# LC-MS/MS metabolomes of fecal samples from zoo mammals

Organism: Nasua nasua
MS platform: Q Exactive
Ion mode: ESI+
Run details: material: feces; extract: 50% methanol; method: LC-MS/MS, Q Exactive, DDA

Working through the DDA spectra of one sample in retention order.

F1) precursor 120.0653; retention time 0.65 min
strong (>30%): 56.050 [C3H6N+ (CH2O2 + H2O lost)] 74.060 [C3H8NO+ (CH2O2 lost)]
medium (5-30%): 58.065 [C3H8N+ (CH2O3 lost)] 102.055 [C4H8NO2+ (H2O lost)] 120.065 [precursor]
weak (<5%): 57.034 84.044 [C4H6NO+ (2 H2O lost)] 84.081 84.960 91.054 102.091
Call: Ion C4H10NO3+, likely [M+H]+ of C4H9NO3; structure open. Likely class: Carboxylic acids and derivatives. Estimated probability 1.00.
Ranked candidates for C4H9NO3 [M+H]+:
  threonine, CC(O)C(N)C(=O)O (16%)
  something else (84%)

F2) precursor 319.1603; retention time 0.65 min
strong (>30%): 84.081 [C5H10N+] 130.086 [C6H12NO2+ (C6H11N3O4 lost)] 147.113 [C6H15N2O2+ (C6H8N2O4 lost)] 157.097 [C7H13N2O2+ (C5H10N2O4 lost)] 319.161 [precursor]
medium (5-30%): 88.039 [C3H6NO2+] 116.071 [C5H10NO2+] 127.050 [C5H7N2O2+ (C7H16N2O4 lost)] 128.071 [C6H10NO2+ (C6H13N3O4 lost)] 129.102 [C6H13N2O+ (C6H10N2O5 lost)] 145.061 [C5H9N2O3+ (C7H14N2O3 lost)] 173.056 [C6H9N2O4+ (C6H14N2O2 lost)] 198.123 [C9H16N3O2+ (C3H7NO4 lost)] 199.108 [C9H15N2O3+ (C3H8N2O3 lost)] 204.098 [C7H14N3O4+ (C5H9NO2 lost)] 204.134 [C8H18N3O3+ (C4H5NO3 lost)] 209.092 [C10H13N2O3+ (C2H10N2O3 lost)] 216.134 [C9H18N3O3+ (C3H5NO3 lost)] 226.118 [C10H16N3O3+ (C2H7NO3 lost)] 238.119 [C11H16N3O3+ (CH7NO3 lost)] 244.129 [C10H18N3O4+ (C2H5NO2 lost)] 256.129 [C11H18N3O4+ (CH5NO2 lost)] 262.139 [C10H20N3O5+ (C2H3NO lost)] 301.150 [C12H21N4O5+ (H2O lost)] 302.134 [C12H20N3O6+ (NH3 lost)]
weak (<5%): 156.029 [C6H6NO4+ (C6H17N3O2 lost)] 175.118 227.102
Call: Ion C12H23N4O6+, likely [M+H]+ of C12H22N4O6; structure open. Estimated probability 1.00.

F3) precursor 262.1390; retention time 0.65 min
strong (>30%): 84.081 [C5H10N+ (C5H10N2O5 lost)] 147.113 [C6H15N2O2+ (C4H5NO3 lost)] 199.108 [C9H15N2O3+ (CH5NO2 lost)] 262.139 [precursor]
medium (5-30%): 128.071 [C6H10NO2+ (C4H10N2O3 lost)] 129.102 [C6H13N2O+ (C4H7NO4 lost)] 130.086 [C6H12NO2+ (C4H8N2O3 lost)] 182.081 [C9H12NO3+ (CH8N2O2 lost)] 198.124 [C9H16N3O2+ (CH2O2 + H2O lost)] 216.134 [C9H18N3O3+ (CH2O2 lost)] 244.129 [C10H18N3O4+ (H2O lost)] 245.113 [C10H17N2O5+ (NH3 lost)]
weak (<5%): 70.029 74.024 88.039 126.092 130.050 139.087 [C7H11N2O+ (C3H9NO4 lost)] 153.102 173.093 180.113 217.118
Call: The ion is C10H20N3O5+. Another ion of the same compound would help confirm this. Estimated probability 0.93.

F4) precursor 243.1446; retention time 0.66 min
strong (>30%): 180.113 [C9H14N3O+ (CH5NO2 lost)] 198.124 [C9H16N3O2+ (CH3NO lost)] 243.145 [precursor]
medium (5-30%): 84.081 [C5H10N+ (C5H9N3O3 lost)] 114.066 [C4H8N3O+ (C6H11NO2 lost)] 130.086 [C6H12NO2+ (C4H7N3O lost)] 197.140 [C9H17N4O+ (CH2O2 lost)]
weak (<5%): 86.096 167.081 209.092 226.118
Call: Ion C10H19N4O3+, likely [M+H]+ of C10H18N4O3; structure open. Likely class: Carboxylic acids and derivatives. Estimated probability 0.98.
Ranked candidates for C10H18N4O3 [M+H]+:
  CC1NC(=NCCCCC(N)C(=O)O)NC1=O (in silico) (11%)
  CC1N=C(N)N(CCCCC(N)C(=O)O)C1=O (in silico) (3%)
  something else (86%)

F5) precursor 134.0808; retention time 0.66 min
strong (>30%): 98.060 [C5H8NO+ (2 H2O lost)]
medium (5-30%): 55.018 [C3H3O+ (C2H9NO2 lost)] 56.050 [C3H6N+ (C2H6O3 lost)] 70.065 [C4H8N+ (CH2O2 + H2O lost)] 88.076 [C4H10NO+ (CH2O2 lost)] 99.044 [C5H7O2+ (H2O + NH3 lost)] 116.071 [C5H10NO2+ (H2O lost)] 134.081 [precursor]
weak (<5%): 55.055 71.049 74.024 [C2H4NO2+ (C3H8O lost)] 88.039 99.063 117.055
Call: The ion is C5H12NO3+. Estimated probability 1.00.

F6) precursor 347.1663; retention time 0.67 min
strong (>30%): 175.119 [C6H15N4O2+ (C6H8N2O4 lost)] 232.140 [C8H18N5O3+ (C4H5NO3 lost)] 255.108 [C10H15N4O4+ (C2H8N2O2 lost)] 330.140 [C12H20N5O6+ (NH3 lost)] 347.167 [precursor]
medium (5-30%): 60.056 70.065 [C4H8N+] 84.081 [C5H10N+] 88.039 [C3H6NO2+] 112.087 [C5H10N3+] 113.071 [C5H9N2O+] 115.087 [C5H11N2O+] 116.071 [C5H10NO2+] 140.082 [C6H10N3O+] 158.092 [C6H12N3O2+ (C6H11N3O4 lost)] 173.092 [C7H13N2O3+ (C5H10N4O3 lost)] 210.087 [C9H12N3O3+ (C3H11N3O3 lost)] 212.103 [C9H14N3O3+ (C3H9N3O3 lost)] 213.086 [C9H13N2O4+ (C3H10N4O2 lost)] 215.114 [C8H15N4O3+ (C4H8N2O3 lost)] 270.108 [C11H16N3O5+ (CH7N3O lost)] 272.135 [C10H18N5O4+ (C2H5NO2 lost)] 273.119 [C10H17N4O5+ (C2H6N2O lost)] 288.118 [C11H18N3O6+ (CH5N3 lost)] 290.145 [C10H20N5O5+ (C2H3NO lost)] 302.146 [C11H20N5O5+ (CH3NO lost)] 312.130 [C12H18N5O5+ (H2O + NH3 lost)] 329.152
Call: Ion C12H23N6O6+, likely [M+H]+ of C12H22N6O6; structure open. Estimated probability 0.96.
Ranked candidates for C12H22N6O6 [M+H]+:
  Asp-Gly-Arg, NC(N)=NCCCC(NC(=O)CNC(=O)C(N)CC(=O)O)C(=O)O (16%)
  something else (84%)

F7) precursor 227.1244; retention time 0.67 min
strong (>30%): 114.066 [C4H8N3O+ (C4H7N3O lost)]
medium (5-30%): 70.065 [C4H8N+ (C4H7N5O2 lost)] 84.081 [C5H10N+ (C3H5N5O2 lost)] 110.071 [C5H8N3+ (C3H7N3O2 lost)] 116.071 156.077 [C6H10N3O2+ (C2H5N3 lost)] 210.087
weak (<5%): 84.045 122.071 130.086 138.066 164.081 180.077 181.109 209.105
Call: The ion is C8H15N6O2+. Estimated probability 0.99.

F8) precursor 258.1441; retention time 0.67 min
strong (>30%): 213.123 [C10H17N2O3+ (CH3NO lost)] 258.144 [precursor]
medium (5-30%): 84.081 [C5H10N+ (C6H10N2O4 lost)] 129.066 [C5H9N2O2+ (C6H11NO2 lost)] 195.113 [C10H15N2O2+ (CH5NO2 lost)] 212.139 [C10H18N3O2+ (CH2O2 lost)]
weak (<5%): 70.029 70.065 [C4H8N+ (C7H12N2O4 lost)] 83.060 84.044 [C4H6NO+ (C7H14N2O3 lost)] 86.060 86.096 104.107 [C5H14NO+ (C6H6N2O3 lost)] 110.071 [C5H8N3+ (C6H12O4 lost)] 112.087 114.066 129.102 [C6H13N2O+ (C5H7NO3 lost)] 130.050 130.086 [C6H12NO2+ (C5H8N2O2 lost)] 151.123 156.077 167.118 [C9H15N2O+ (C2H5NO3 lost)] 171.077 199.107 [C9H15N2O3+ (C2H5NO lost)] 214.129 223.106 240.097 241.129
Call: Ion C11H20N3O4+, likely [M+H]+ of C11H19N3O4; structure open. Likely class: Carboxylic acids and derivatives. Estimated probability 0.82.
Ranked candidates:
  NC(CCCCNC(=O)C1CC(O)C=N1)C(=O)O as [M+H]+ (in silico) (10%)
  CC1=NC(C(=O)O)CN1CCCCC(N)C(=O)O as [M+H]+ (7%)
  NC(CCCCNC(=O)CCC(N)C(=O)O)C(=O)O as [M+H-H2O]+ (6%)
  NC(CCCCNC(=O)C1CCC(=O)N1)C(=O)O as [M+H]+ (in silico) (4%)
  something else (73%)

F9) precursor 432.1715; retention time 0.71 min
strong (>30%): 189.087 [C7H13N2O4+]
medium (5-30%): 70.065 [C4H8N+] 86.060 [C4H8NO+] 101.071 [C4H9N2O+] 145.061 [C5H9N2O3+] 173.056 [C6H9N2O4+] 190.082 [C6H12N3O4+]
weak (<5%): 70.029 84.044 84.081 86.096 116.071 127.050 129.102 [C6H13N2O+] 130.086 132.066 147.113 171.076 172.072 [C6H10N3O3+] 185.091 186.087 199.071 [C8H11N2O4+] 216.098 242.112 243.097 244.093 260.124 283.103
Call: Ion C16H26N5O9+, likely [M+H]+ of C16H25N5O9; structure open. Estimated probability 0.93.

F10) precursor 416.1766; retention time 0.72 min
strong (>30%): 70.065 [C4H8N+] 169.097 [C8H13N2O2+] 244.129 [C10H18N3O4+ (C6H8N2O4 lost)]
medium (5-30%): 70.029 [C3H4NO+] 84.044 [C4H6NO+] 84.081 [C5H10N+] 88.039 [C3H6NO2+] 101.071 [C4H9N2O+] 115.087 [C5H11N2O+] 116.071 [C5H10NO2+] 127.050 [C5H7N2O2+] 127.086 [C6H11N2O+] 129.102 [C6H13N2O+] 141.102 [C7H13N2O+] 145.061 [C5H9N2O3+] 147.076 [C5H11N2O3+] 155.045 [C6H7N2O3+] 155.081 [C7H11N2O2+] 172.071 [C6H10N3O3+] 173.056 [C6H9N2O4+] 190.082 [C6H12N3O4+] 224.103 [C10H14N3O3+ (C6H12N2O5 lost)] 226.119 [C10H16N3O3+ (C6H10N2O5 lost)] 227.102 [C10H15N2O4+ (C6H11N3O4 lost)] 252.098 [C11H14N3O4+ (C5H12N2O4 lost)] 270.108 [C11H16N3O5+ (C5H10N2O3 lost)] 301.114 [C11H17N4O6+ (C5H9NO2 lost)] 301.150 [C12H21N4O5+ (C4H5NO3 lost)]
Call: Ion C16H26N5O8+, likely [M+H]+ of C16H25N5O8; structure open. Estimated probability 0.97.
Ranked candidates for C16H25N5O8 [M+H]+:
  CC(NC(=O)C1CCCN1C(=O)CNC(=O)C(N)CC(=O)O)C(=O)NCC(=O)O (in silico) (17%)
  something else (83%)

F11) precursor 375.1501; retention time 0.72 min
strong (>30%): 132.065 [C5H10NO3+] 173.056 [C6H9N2O4+]
medium (5-30%): 70.065 [C4H8N+] 72.081 [C4H10N+] 84.081 [C5H10N+] 86.060 [C4H8NO+] 86.096 [C5H12N+] 116.070 [C5H10NO2+] 129.102 [C6H13N2O+] 130.050 [C5H8NO3+] 130.086 [C6H12NO2+] 145.061 [C5H9N2O3+] 147.077 [C5H11N2O3+] 147.113 [C6H15N2O2+] 175.119 [C6H15N4O2+] 189.087 [C7H13N2O4+ (C7H10N2O4 lost)] 199.071 [C8H11N2O4+ (C6H12N2O4 lost)] 201.123 [C9H17N2O3+ (C5H6N2O5 lost)] 203.102 [C8H15N2O4+ (C6H8N2O4 lost)] 216.098 [C8H14N3O4+ (C6H9NO4 lost)] 244.092 [C9H14N3O5+ (C5H9NO3 lost)] 262.140 [C10H20N3O5+ (C4H3NO3 lost)]
weak (<5%): 60.045 70.029 [C3H4NO+] 159.076 171.076 211.107 260.197
Call: Ion C14H23N4O8+, likely [M+H]+ of C14H22N4O8; structure open. Estimated probability 0.97.

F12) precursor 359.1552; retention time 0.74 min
strong (>30%): 70.065 [C4H8N+] 187.108 [C8H15N2O3+ (C6H8N2O4 lost)]
medium (5-30%): 84.081 [C5H10N+] 116.071 [C5H10NO2+] 127.086 [C6H11N2O+] 145.061 [C5H9N2O3+] 173.056 [C6H9N2O4+ (C8H14N2O3 lost)] 224.103 [C10H14N3O3+ (C4H9NO4 lost)] 252.097 [C11H14N3O4+ (C3H9NO3 lost)]
weak (<5%): 70.029 72.081 84.044 86.096 88.039 115.087 [C5H11N2O+] 127.050 [C5H7N2O2+] 129.102 [C6H13N2O+] 130.086 133.061 147.113 155.045 155.081 [C7H11N2O2+] 173.092 [C7H13N2O3+ (C7H10N2O4 lost)] 195.040 [C8H7N2O4+ (C6H16N2O3 lost)] 212.066 213.051 244.129 [C10H18N3O4+ (C4H5NO3 lost)] 270.109
Call: Ion C14H23N4O7+, likely [M+H]+ of C14H22N4O7; structure open. Estimated probability 0.98.
Ranked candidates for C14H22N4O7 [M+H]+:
  CC(NC(=O)C1CCCN1C(=O)CNC(=O)C(N)CC(=O)O)C(=O)O (in silico) (20%)
  something else (80%)

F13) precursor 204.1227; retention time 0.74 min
strong (>30%): 84.044 [C4H6NO+ (C5H12O3 lost)] 101.060 [C5H9O2+ (C4H9NO2 lost)] 126.055 [C6H8NO2+ (C3H10O2 lost)] 138.055 [C7H8NO2+ (C2H10O2 lost)] 140.107 [C8H14NO+ (CH2O2 + H2O lost)] 144.065 [C6H10NO3+ (C3H8O lost)] 158.117 [C8H16NO2+ (CH2O2 lost)] 186.076 204.122 [precursor]
medium (5-30%): 55.055 [C4H7+ (C5H11NO4 lost)] 58.065 [C3H8N+ (C6H10O4 lost)] 60.045 [C2H6NO+ (C7H12O3 lost)] 83.049 [C5H7O+ (C4H11NO3 lost)] 96.044 [C5H6NO+ (C4H12O3 lost)] 97.028 [C5H5O2+ (C4H13NO2 lost)] 98.060 [C5H8NO+ (C4H10O3 lost)] 104.070 [C4H10NO2+ (C5H8O2 lost)] 114.055 [C5H8NO2+ (C4H10O2 lost)] 130.050 [C5H8NO3+ (C4H10O lost)] 142.050 [C6H8NO3+ (C3H10O lost)] 168.065
weak (<5%): 84.081 108.044 109.028 116.070 [C5H10NO2+ (C4H8O2 lost)] 127.039 140.071 [C7H10NO2+ (C2H8O2 lost)] 168.102
Call: The ion is C9H18NO4+. Estimated probability 1.00.

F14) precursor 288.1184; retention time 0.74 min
strong (>30%): 70.065 [C4H8N+] 116.071 [C5H10NO2+ (C6H8N2O4 lost)]
medium (5-30%): 127.050 [C5H7N2O2+ (C6H11NO4 lost)] 145.061 [C5H9N2O3+ (C6H9NO3 lost)] 173.056 [C6H9N2O4+ (C5H9NO2 lost)] 173.092 [C7H13N2O3+ (C4H5NO3 lost)] 224.103 [C10H14N3O3+ (CH2O2 + H2O lost)]
weak (<5%): 70.029 74.024 84.044 84.081 86.060 86.096 88.039 99.055 100.039 127.086 128.034 132.065 155.045 171.149 175.119 199.071 [C8H11N2O4+ (C3H7NO2 lost)] 207.075 242.059 242.114 270.108 271.175
Call: Ion C11H18N3O6+, likely [M+H]+ of C11H17N3O6; structure open. Estimated probability 0.99.
Ranked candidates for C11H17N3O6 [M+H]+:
  Asp-Gly-Pro, NC(CC(=O)O)C(=O)NCC(=O)N1CCCC1C(=O)O (27%)
  NC(CC(=O)NCC(=O)N1CCCC1C(=O)O)C(=O)O (in silico) (9%)
  something else (64%)

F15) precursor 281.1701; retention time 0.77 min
strong (>30%): 84.081 [C5H10N+ (C6H15NO6 lost)] 126.055 [C6H8NO2+ (C5H17NO4 lost)] 138.055 [C7H8NO2+ (C4H17NO4 lost)] 144.066 [C6H10NO3+ (C5H15NO3 lost)] 164.984 186.076 [C8H12NO4+ (C3H13NO2 lost)] 204.087 [C8H14NO5+ (C3H11NO lost)]
medium (5-30%): 60.045 [C2H6NO+] 70.065 [C4H8N+] 72.081 [C4H10N+] 84.044 [C4H6NO+ (C7H19NO5 lost)] 86.096 [C5H12N+ (C6H13NO6 lost)] 110.071 129.102 [C6H13N2O+ (C5H12O5 lost)] 130.086 [C6H12NO2+ (C5H13NO4 lost)] 147.113 [C6H15N2O2+ (C5H10O4 lost)] 152.071 [C8H10NO2+ (C3H15NO4 lost)] 168.065 [C8H10NO3+ (C3H15NO3 lost)] 191.000 216.123 [C10H18NO4+ (CH7NO2 lost)] 236.113 [C9H18NO6+ (C2H7N lost)] 239.020 262.128
weak (<5%): 70.029 95.086 206.994 218.995 244.116
Call: Ion C11H25N2O6+, likely [M+NH4]+ of C11H21NO6; structure open. Estimated probability 0.95.
Ranked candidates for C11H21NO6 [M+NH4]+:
  CC(=O)NC1C(OC(C)C)OC(CO)C(O)C1O (45%)
  CCCOC1OC(CO)C(O)C(O)C1NC(C)=O (27%)
  something else (28%)

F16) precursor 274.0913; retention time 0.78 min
strong (>30%): 121.028 [C7H5O2+ (C4H11NO5 lost)] 167.034 [C8H7O4+ (C3H9NO3 lost)] 197.044 [C9H9O5+ (C2H7NO2 lost)]
medium (5-30%): 60.045 [C2H6NO+] 70.065 [C4H8N+] 84.045 [C4H6NO+ (C7H10O6 lost)] 84.081 [C5H10N+ (C6H6O7 lost)] 103.039 [C4H7O3+ (C7H9NO4 lost)] 110.060 [C6H8NO+ (C5H8O6 lost)] 114.066 120.044 [C7H6NO+ (C4H10O6 lost)] 123.044 [C7H7O2+ (C4H9NO5 lost)] 126.055 [C6H8NO2+ (C5H8O5 lost)] 130.050 [C5H8NO3+ (C6H8O4 lost)] 138.055 [C7H8NO2+ (C4H8O5 lost)] 150.055 [C8H8NO2+ (C3H8O5 lost)] 151.039 [C8H7O3+ (C3H9NO4 lost)] 154.050 [C7H8NO3+ (C4H8O4 lost)] 166.050 [C8H8NO3+ (C3H8O4 lost)] 168.066 [C8H10NO3+ (C3H6O4 lost)] 172.060 [C7H10NO4+ (C4H6O3 lost)] 178.050 [C9H8NO3+ (C2H8O4 lost)] 179.034 [C9H7O4+ (C2H9NO3 lost)] 182.045 [C8H8NO4+ (C3H8O3 lost)] 182.950 196.060 [C9H10NO4+ (C2H6O3 lost)] 214.070 [C9H12NO5+ (C2H4O2 lost)] 232.081 [C9H14NO6+ (C2H2O lost)]
Call: Ion C11H16NO7+, likely [M+H-2H2O]+ of C11H19NO9; structure open. Estimated probability 0.89.
Ranked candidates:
  N-acetylneuraminate, CC(=O)NC1C(O)CC(O)(C(=O)O)OC1C(O)C(O)CO as [M+H-2H2O]+ (30%)
  5-N-Acetyl-2-deoxy-2,3-didehydro-neuraminic acid, CC(=O)NC1C(O)C=C(C(=O)O)OC1C(O)C(O)CO as [M+H-H2O]+ (21%)
  N-acetyl-2,7-anhydro-alpha-neuraminic acid, CC(=O)NC1C(O)CC2(C(=O)O)OC(C(O)CO)C1O2 as [M+H-H2O]+ (4%)
  CC(=O)NC1C2CC(O)(OC1C(O)C(O)CO)C(=O)O2 as [M+H-H2O]+ (4%)
  something else (41%)

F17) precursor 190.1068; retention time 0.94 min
strong (>30%): 101.060 [C5H9O2+ (C3H7NO2 lost)] 126.091 [C7H12NO+ (CH2O2 + H2O lost)] 144.102 [C7H14NO2+ (CH2O2 lost)] 190.107 [precursor]
medium (5-30%): 55.055 [C4H7+ (C4H9NO4 lost)] 83.049 [C5H7O+ (C3H9NO3 lost)] 90.055 [C3H8NO2+ (C5H8O2 lost)] 154.086 [C8H12NO2+ (2 H2O lost)]
weak (<5%): 59.050 72.081 98.096 [C6H12N+ (C2H4O4 lost)] 130.050 [C5H8NO3+ (C3H8O lost)] 131.002 172.097
Call: The ion is C8H16NO4+. Likely class: Carboxylic acids and derivatives. Estimated probability 1.00.

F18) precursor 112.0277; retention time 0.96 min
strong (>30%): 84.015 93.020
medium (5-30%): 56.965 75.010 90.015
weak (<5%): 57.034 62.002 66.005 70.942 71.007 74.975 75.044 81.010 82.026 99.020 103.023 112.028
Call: No confident match or formula.

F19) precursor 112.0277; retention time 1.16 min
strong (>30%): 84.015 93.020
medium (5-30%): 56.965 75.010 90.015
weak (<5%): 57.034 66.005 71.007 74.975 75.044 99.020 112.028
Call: Unknown.

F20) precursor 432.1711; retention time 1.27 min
strong (>30%): 189.087 [C7H13N2O4+]
medium (5-30%): 86.060 [C4H8NO+] 173.056 [C6H9N2O4+]
weak (<5%): 70.065 98.984 129.102 145.061 199.071 216.099 260.125
Call: Ion C16H26N5O9+, likely [M+H]+ of C16H25N5O9; structure open. Estimated probability 0.97.

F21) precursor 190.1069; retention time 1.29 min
strong (>30%): 101.060 [C5H9O2+ (C3H7NO2 lost)] 126.091 [C7H12NO+ (CH2O2 + H2O lost)] 144.102 [C7H14NO2+ (CH2O2 lost)] 190.107 [precursor]
medium (5-30%): 55.055 [C4H7+ (C4H9NO4 lost)] 83.049 [C5H7O+ (C3H9NO3 lost)] 90.055 [C3H8NO2+ (C5H8O2 lost)] 98.096 [C6H12N+ (C2H4O4 lost)] 130.050 [C5H8NO3+ (C3H8O lost)] 131.002 149.012 154.086 [C8H12NO2+ (2 H2O lost)] 162.989
weak (<5%): 59.049 72.081 84.044 86.060 105.963 112.991 118.086 146.974 146.994 149.953 164.984 166.986 167.023 172.097
Call: The ion is C8H16NO4+. Likely class: Carboxylic acids and derivatives. Estimated probability 1.00.

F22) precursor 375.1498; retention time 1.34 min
strong (>30%): 132.065 [C5H10NO3+] 173.056 [C6H9N2O4+]
medium (5-30%): 86.060 [C4H8NO+] 145.061 [C5H9N2O3+] 199.071 [C8H11N2O4+ (C6H12N2O4 lost)] 203.102 [C8H15N2O4+ (C6H8N2O4 lost)] 216.098 [C8H14N3O4+ (C6H9NO4 lost)]
weak (<5%): 68.050 70.065 84.081 86.096 129.102 130.086 147.113 198.087 244.093 [C9H14N3O5+ (C5H9NO3 lost)] 262.139
Call: Ion C14H23N4O8+, likely [M+H]+ of C14H22N4O8; structure open. Estimated probability 1.00.
